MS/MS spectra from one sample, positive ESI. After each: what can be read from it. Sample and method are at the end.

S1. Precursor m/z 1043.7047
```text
(184.0739,100) [C5H15NO4P+]
(185.0771,5)
(522.3550,47)
(523.3580,13)
(524.3598,3)
(1043.7032,5) [precursor]
```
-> Ion formula C52H105N2O14P2+; adduct and structure open. Class: Glycerophospholipids. (p = 0.90). Retention time: 6.1 min.

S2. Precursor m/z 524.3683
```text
(104.1086,6) [C5H14NO+]
(124.9365,4)
(124.9997,5) [C2H6O4P+]
(167.9799,10)
(184.0739,100) [C5H15NO4P+]
(185.0792,8)
(186.0789,3)
(339.2864,5)
(341.2961,6)
(465.2340,24)
```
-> LPC 18:0, C26H54NO7P, [M+H]+; lysophosphatidylcholine by its class-specific fragments. Retention time: 6.5 min.

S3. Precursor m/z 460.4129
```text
(131.0502,16) [C9H7O+]
(145.0675,16)
(149.0615,100) [C9H9O2+]
(151.0764,88) [C9H11O2+]
(159.0792,16)
(163.0758,60) [C10H11O2+]
(177.0912,26) [C11H13O2+]
(443.3839,13)
(444.3829,11) [C29H50NO2+ (CH4 lost)]
(460.4146,25) [precursor]
```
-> Ion C30H54NO2+, likely [M+H]+ of C30H53NO2; structure open. (p = 0.72). Retention time: 7.8 min.
Possible structures for C30H53NO2 [M+H]+ (probability): CCCCCCCCCCCCCCCCCCCCCC1NCCc2cc(O)c(O)cc21 (in silico): 0.19; not listed: 0.81

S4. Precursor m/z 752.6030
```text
(135.1160,5)
(192.1869,4)
(206.1886,23)
(220.2017,5)
(234.2225,100) [C16H28N+]
(235.2258,17)
(398.3648,4) [C24H48NO3+]
(572.5420,27) [C38H70NO2+]
(573.5384,11)
(574.5393,4)
```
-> Lipid HexCer 38:3;O2 (C44H81NO8, [M+H]+); chains and positions are not fixed. (p = 0.92). Retention time: 9.7 min.

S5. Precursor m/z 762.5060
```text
(120.9662,29)
(164.0096,100) [C2H8NNaO4P+]
(184.0738,28)
(185.0783,10)
(599.5035,19)
(617.5844,17)
(621.4839,29)
(622.4941,13) [C35H70NNaO4P+]
(719.4653,20) [C39H69NaO8P+ (C2H5N lost)]
(762.5094,17) [precursor]
```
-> Ion formula C41H74NNaO8P+; adduct and structure open. Class: Glycerophospholipids. (p = 0.95). Retention time: 12.2 min.

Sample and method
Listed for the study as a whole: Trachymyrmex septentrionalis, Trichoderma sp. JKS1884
Mass spectrometer: maXis
Extract: dichloromethane:methanol 2:1
Treatment: Trichoderma sp. JKS1884
Material: ants
Time: day 0
Dataset: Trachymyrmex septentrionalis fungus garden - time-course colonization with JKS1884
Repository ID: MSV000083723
